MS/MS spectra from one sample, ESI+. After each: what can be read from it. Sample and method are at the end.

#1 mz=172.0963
1. 172.0962 47.8 C8H14NO3+ precursor
2. 127.0499 25.4
3. 126.0912 41.1 C7H12NO+ loss of CH2O2
4. 126.0546 33.4 C6H8NO2+ loss of C2H6O
5. 100.0391 25.8 C4H6NO2+ loss of C4H8O
6. 98.0599 29.0 C5H8NO+ loss of C3H6O2
7. 84.0442 100.0 C4H6NO+ loss of C4H8O2
8. 72.0443 42.6 C3H6NO+
9. 56.0497 25.6 C3H6N+
10. 55.0545 24.2 C4H7+
Annotation?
Composition C8H14NO3+; not identified further. Estimated probability 0.99. Elutes at 0.1 min.

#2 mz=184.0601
1. 184.0598 57.7 C8H10NO4+ precursor
2. 142.0497 100.0 C6H8NO3+ loss of C2H2O
3. 138.0548 56.5 C7H8NO2+ loss of CH2O2
4. 114.9653 60.4
5. 113.9635 90.1
6. 96.0442 48.6 C5H6NO+ loss of C3H4O3
7. 84.0441 47.9 C4H6NO+
8. 82.0649 45.7 C5H8N+
9. 72.9371 51.5
10. 70.9417 44.5
What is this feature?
Composition C8H10NO4+; not identified further. Estimated probability 0.98. Elutes at 0.2 min.
Chance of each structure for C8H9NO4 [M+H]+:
  2-(N-vinylacetamide)-4-hydroxymethyl-3-ene-butyrolactone, CC(=O)NC=C1C=C(CO)OC1=O (0.07)
  CC=C1OC2CC(=O)N2C1C(=O)O (0.04)
  CC(=O)NC1=CC(O)C2OC2C1=O (0.04)
  something else (0.85)

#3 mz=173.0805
1. 99.0439 32.4 C5H7O2+ loss of C3H6O2
2. 95.0853 100.0 C7H11+ loss of CH2O4
3. 85.0282 46.6 C4H5O2+ loss of C4H8O2
4. 81.0697 53.4 C6H9+ loss of C2H4O4
5. 81.0334 73.4 C5H5O+ loss of C3H8O3
6. 71.0491 48.9 C4H7O+
7. 69.0698 28.5 C5H9+
8. 69.0335 86.2 C4H5O+
9. 67.0542 47.4 C5H7+
10. 55.0544 30.3 C4H7+
Identity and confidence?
The ion is best explained as C8H13O4+. Elutes at 0.2 min.

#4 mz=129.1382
1. 129.1383 36.9 C7H17N2+ precursor
2. 119.0299 21.5
3. 112.1118 100.0 C7H14N+ loss of NH3
4. 101.0194 9.3
5. 84.0806 51.1 C5H10N+ loss of C2H7N
6. 83.0602 3.1
7. 72.0807 7.5 C4H10N+ loss of C3H7N
8. 58.0653 15.7 C3H8N+ loss of C4H9N
What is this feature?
Composition C7H17N2+; not identified further. Estimated probability 1.00. Elutes at 0.3 min.

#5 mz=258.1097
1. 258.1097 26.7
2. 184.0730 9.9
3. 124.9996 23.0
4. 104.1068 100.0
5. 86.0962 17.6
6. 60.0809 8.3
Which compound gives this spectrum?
No annotation. Elutes at 0.3 min.

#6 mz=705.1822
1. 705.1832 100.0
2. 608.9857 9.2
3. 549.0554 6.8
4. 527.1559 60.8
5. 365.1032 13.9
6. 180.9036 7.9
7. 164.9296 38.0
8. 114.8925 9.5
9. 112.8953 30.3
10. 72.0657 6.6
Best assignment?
No annotation. Elutes at 0.4 min.

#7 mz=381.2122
1. 381.2126 32.6 C18H29N4O5+ precursor
2. 363.1648 8.1
3. 166.0860 11.5 C9H12NO2+
4. 136.0754 9.5 C8H10NO+
5. 129.1019 26.6 C6H13N2O+
6. 120.0805 24.2 C8H10N+
7. 84.0806 100.0 C5H10N+
8. 84.0442 11.6 C4H6NO+
9. 83.0602 7.6 C4H7N2+
10. 60.0445 5.9 C2H6NO+
What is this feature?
C18H29N4O5+; most likely C18H28N4O5 as [M+H]+. No structure assigned. Estimated probability 0.98. Elutes at 0.6 min.
Chance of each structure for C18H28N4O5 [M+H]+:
  Lys-Ala-Tyr, CC(NC(=O)C(N)CCCCN)C(=O)NC(Cc1ccc(O)cc1)C(=O)O (0.05)
  COC(=O)C(Cc1ccc(O)cc1)NC(=O)CNC(=O)C(N)CCCCN (in silico) (0.05)
  something else (0.90)

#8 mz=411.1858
1. 411.1832 16.9 C18H27N4O7+ precursor
2. 253.1176 60.6 C12H17N2O4+
3. 230.1130 38.9 C9H16N3O4+
4. 182.0809 51.8 C9H12NO3+
5. 165.0544 25.8 C9H9O3+
6. 159.0761 66.9 C6H11N2O3+
7. 136.0755 57.9 C8H10NO+
8. 131.0813 100.0 C5H11N2O2+
9. 87.0551 17.1 C3H7N2O+
10. 60.0445 33.2 C2H6NO+
Identity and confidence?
C18H27N4O7+; most likely C18H26N4O7 as [M+H]+. No structure assigned. Estimated probability 0.99. Elutes at 0.7 min.
Chance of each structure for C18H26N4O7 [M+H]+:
  CC(NC(=O)C(N)CO)C(=O)NC(C)C(=O)NC(Cc1ccc(O)cc1)C(=O)O (in silico) (0.19)
  something else (0.81)

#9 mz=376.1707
1. 245.0765 69.5 C9H13N2O6+
2. 217.0818 64.7 C8H13N2O5+
3. 181.0605 37.1 C8H9N2O3+
4. 132.1018 50.3 C6H14NO2+
5. 102.0549 48.6 C4H8NO2+
6. 88.0392 42.4 C3H6NO2+
7. 86.0963 94.1 C5H12N+
8. 84.0443 100.0 C4H6NO+
9. 72.0807 18.7 C4H10N+
10. 70.0652 20.1 C4H8N+
What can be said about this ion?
C15H26N3O8+; most likely C15H25N3O8 as [M+H]+. No structure assigned. Class: Polypeptides. Estimated probability 0.98. Elutes at 0.9 min.
Chance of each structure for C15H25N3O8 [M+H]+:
  Asp-Glu-Leu, CC(C)CC(NC(=O)C(CCC(=O)O)NC(=O)C(N)CC(=O)O)C(=O)O (0.10)
  Asp-Glu-Ile, CCC(C)C(NC(=O)C(CCC(=O)O)NC(=O)C(N)CC(=O)O)C(=O)O (0.07)
  Glu-Asp-Ile, CCC(C)C(NC(=O)C(CC(=O)O)NC(=O)C(N)CCC(=O)O)C(=O)O (0.04)
  something else (0.79)

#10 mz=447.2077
1. 316.1133 17.0 C12H18N3O7+
2. 261.1441 15.5 C11H21N2O5+
3. 247.1284 37.9 C10H19N2O5+
4. 201.0867 22.8 C8H13N2O4+
5. 173.0918 27.2 C7H13N2O3+
6. 159.0761 15.5 C6H11N2O3+
7. 102.0548 41.2 C4H8NO2+
8. 86.0963 100.0 C5H12N+
9. 84.0443 26.9 C4H6NO+
10. 72.0807 23.3 C4H10N+
Identity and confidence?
C18H31N4O9+; most likely C18H30N4O9 as [M+H]+. No structure assigned. Class: Polypeptides. Estimated probability 1.00. Elutes at 0.9 min.
Chance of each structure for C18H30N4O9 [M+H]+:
  CCC(C)C(NC(=O)C(CC(=O)O)NC(=O)C(CCC(=O)O)NC(=O)C(C)N)C(=O)O (in silico) (0.08)
  CC(C)CC(NC(=O)C(CC(=O)O)NC(=O)C(CCC(=O)O)NC(=O)C(C)N)C(=O)O (in silico) (0.05)
  something else (0.87)

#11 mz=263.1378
1. 263.1391 21.2 C14H19N2O3+ precursor
2. 120.0806 3.3
3. 86.0963 27.6 C5H12N+
4. 70.0651 100.0 C4H8N+
Annotation?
Composition C14H19N2O3+; not identified further. Estimated probability 0.99. Elutes at 1.0 min.

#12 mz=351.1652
1. 186.0871 54.4 C7H12N3O3+
2. 169.0603 36.7 C7H9N2O3+
3. 166.0860 32.7 C9H12NO2+
4. 141.0656 45.5 C6H9N2O2+
5. 120.0806 100.0 C8H10N+
6. 86.0963 41.7 C5H12N+
7. 84.0807 32.8 C5H10N+
8. 84.0443 32.5 C4H6NO+
9. 72.0808 44.8 C4H10N+
10. 70.0651 44.0 C4H8N+
Best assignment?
C16H23N4O5+; most likely C16H22N4O5 as [M+H]+. No structure assigned. Estimated probability 0.94. Elutes at 1.4 min.

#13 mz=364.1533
1. 164.0736 100.0 C6H14NO2S+
2. 129.1021 27.4 C6H13N2O+
3. 120.0805 41.8 C8H10N+
4. 104.0526 62.4 C4H10NS+
5. 86.0962 49.9 C5H12N+
6. 84.0806 27.4 C5H10N+
7. 84.0442 64.3 C4H6NO+
8. 72.0806 28.0 C4H10N+
9. 60.0445 38.9 C2H6NO+
10. 56.0497 40.9 C3H6N+
Identity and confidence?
C14H26N3O6S+; most likely C14H25N3O6S as [M+H]+. No structure assigned. Estimated probability 0.97. Elutes at 1.4 min.

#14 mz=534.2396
1. 403.1447 29.8 C15H23N4O9+
2. 274.1026 23.3 C10H16N3O6+
3. 243.1333 40.9 C11H19N2O4+
4. 145.0604 31.3 C5H9N2O3+
5. 132.1018 25.1 C6H14NO2+
6. 117.0656 26.7 C4H9N2O2+
7. 102.0547 88.9 C4H8NO2+
8. 86.0962 46.1 C5H12N+
9. 84.0442 100.0 C4H6NO+
10. 60.0445 37.6 C2H6NO+
What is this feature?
C21H36N5O11+; most likely C21H35N5O11 as [M+H]+. No structure assigned. Estimated probability 0.98. Elutes at 1.6 min.
Chance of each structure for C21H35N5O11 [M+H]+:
  CC(C)CC(NC(=O)C(CCC(=O)O)NC(=O)C(CCC(=O)O)NC(=O)CNC(=O)C(N)CO)C(=O)O (in silico) (0.08)
  CCC(C)C(NC(=O)C(CCC(=O)O)NC(=O)C(CCC(=O)O)NC(=O)CNC(=O)C(N)CO)C(=O)O (in silico) (0.05)
  something else (0.87)

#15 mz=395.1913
1. 214.1183 32.0 C9H16N3O3+
2. 136.0757 20.6 C8H10NO+
3. 129.1018 15.0 C6H13N2O+
4. 120.0806 56.9 C8H10N+
5. 86.0962 21.5 C5H12N+
6. 84.0806 23.0 C5H10N+
7. 84.0443 28.7 C4H6NO+
8. 74.0599 16.0 C3H8NO+
9. 72.0807 100.0 C4H10N+
10. 70.0651 17.5 C4H8N+
Identity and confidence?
C18H27N4O6+; most likely C18H26N4O6 as [M+H]+. No structure assigned. Estimated probability 0.93. Elutes at 1.7 min.
Chance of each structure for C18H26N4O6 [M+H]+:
  Val-Asn-Tyr, CC(C)C(N)C(=O)NC(CC(N)=O)C(=O)NC(Cc1ccc(O)cc1)C(=O)O (0.21)
  something else (0.79)

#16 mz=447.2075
1. 316.1132 48.4 C12H18N3O7+
2. 247.1285 100.0 C10H19N2O5+
3. 201.0867 63.2 C8H13N2O4+
4. 173.0919 66.0 C7H13N2O3+
5. 155.0812 25.0 C7H11N2O2+
6. 132.1018 32.4 C6H14NO2+
7. 102.0548 94.8 C4H8NO2+
8. 86.0963 58.0 C5H12N+
9. 84.0443 57.7 C4H6NO+
10. 72.0807 61.5 C4H10N+
Which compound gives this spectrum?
C18H31N4O9+; most likely C18H30N4O9 as [M+H]+. No structure assigned. Estimated probability 0.98. Elutes at 1.7 min.
Chance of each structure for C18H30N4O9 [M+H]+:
  CCC(C)C(NC(=O)C(CC(=O)O)NC(=O)C(CCC(=O)O)NC(=O)C(C)N)C(=O)O (in silico) (0.08)
  CC(C)CC(NC(=O)C(CC(=O)O)NC(=O)C(CCC(=O)O)NC(=O)C(C)N)C(=O)O (in silico) (0.05)
  something else (0.87)

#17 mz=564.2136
1. 433.1197 53.4 C15H21N4O11+
2. 318.0924 43.1 C11H16N3O8+
3. 203.0660 85.5 C7H11N2O5+
4. 185.0554 47.6 C7H9N2O4+
5. 175.0711 39.3 C6H11N2O4+
6. 157.0604 91.8 C6H9N2O3+
7. 115.0500 63.2 C4H7N2O2+
8. 88.0391 61.4 C3H6NO2+
9. 86.0962 55.9 C5H12N+
10. 60.0445 100.0 C2H6NO+
Annotation?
C21H34N5O13+; most likely C21H33N5O13 as [M+H]+. No structure assigned. Class: Carboxylic acids and derivatives. Estimated probability 0.99. Elutes at 1.7 min.
Chance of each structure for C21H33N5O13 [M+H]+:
  CC(C)CC(NC(=O)C(CC(=O)O)NC(=O)C(CC(=O)O)NC(=O)C(CC(=O)O)NC(=O)C(N)CO)C(=O)O (in silico) (0.13)
  CC(C)CC(NC(=O)C(CC(=O)O)NC(=O)C(CO)NC(=O)C(CC(=O)O)NC(=O)C(N)CC(=O)O)C(=O)O (in silico) (0.03)
  something else (0.84)

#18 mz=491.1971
1. 360.1030 68.5 C13H18N3O9+
2. 247.1285 95.2 C10H19N2O5+
3. 245.0764 74.8 C9H13N2O6+
4. 217.0816 84.4 C8H13N2O5+
5. 181.0605 51.5 C8H9N2O3+
6. 132.1016 33.1 C6H14NO2+
7. 102.0548 59.6 C4H8NO2+
8. 88.0391 82.2 C3H6NO2+
9. 86.0963 75.7 C5H12N+
10. 84.0443 100.0 C4H6NO+
Which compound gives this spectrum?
C19H31N4O11+; most likely C19H30N4O11 as [M+H]+. No structure assigned. Class: Polypeptides. Estimated probability 0.94. Elutes at 1.8 min.
Chance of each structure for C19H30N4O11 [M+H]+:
  CC(C)CC(NC(=O)C(CC(=O)O)NC(=O)C(CCC(=O)O)NC(=O)C(N)CC(=O)O)C(=O)O (in silico) (0.13)
  CCC(C)C(NC(=O)C(CC(=O)O)NC(=O)C(CCC(=O)O)NC(=O)C(N)CC(=O)O)C(=O)O (in silico) (0.05)
  something else (0.82)

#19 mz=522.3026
1. 522.3029 90.9 C24H40N7O6+ precursor
2. 211.1187 13.3 C9H15N4O2+
3. 183.1238 38.9 C8H15N4O+
4. 141.1020 11.4 C7H13N2O+
5. 129.1019 7.9 C6H13N2O+
6. 112.0867 36.8 C5H10N3+
7. 86.0962 35.3 C5H12N+
8. 84.0806 13.6 C5H10N+
9. 70.0651 100.0 C4H8N+
10. 60.0558 7.8
Identity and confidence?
C24H40N7O6+; most likely C24H39N7O6 as [M+H]+. No structure assigned. Estimated probability 0.97. Elutes at 2.0 min.
Chance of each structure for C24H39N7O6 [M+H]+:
  CCC(C)C(NC(=O)C(C)NC(=O)C(N)CCCNC(=N)N)C(=O)NC(Cc1ccc(O)cc1)C(=O)O (in silico) (0.17)
  something else (0.83)

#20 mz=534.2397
1. 403.1448 26.9 C15H23N4O9+
2. 274.1029 26.0 C10H16N3O6+
3. 243.1334 31.2 C11H19N2O4+
4. 145.0604 32.0 C5H9N2O3+
5. 132.1017 25.1 C6H14NO2+
6. 117.0656 28.0 C4H9N2O2+
7. 102.0548 88.4 C4H8NO2+
8. 86.0962 41.2 C5H12N+
9. 84.0442 100.0 C4H6NO+
10. 60.0445 40.6 C2H6NO+
Annotation?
C21H36N5O11+; most likely C21H35N5O11 as [M+H]+. No structure assigned. Class: Polypeptides. Estimated probability 0.98. Elutes at 2.0 min.
Chance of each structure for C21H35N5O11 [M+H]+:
  CC(C)CC(NC(=O)C(CCC(=O)O)NC(=O)C(CCC(=O)O)NC(=O)CNC(=O)C(N)CO)C(=O)O (in silico) (0.08)
  CCC(C)C(NC(=O)C(CCC(=O)O)NC(=O)C(CCC(=O)O)NC(=O)CNC(=O)C(N)CO)C(=O)O (in silico) (0.05)
  something else (0.87)

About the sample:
Organism or sample type: Mus musculus
Mass spectrometer: Q Exactive
Method: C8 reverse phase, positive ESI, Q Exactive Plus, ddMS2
Material: stomach tissue
Dataset: Mice GIMap Stomach Positive
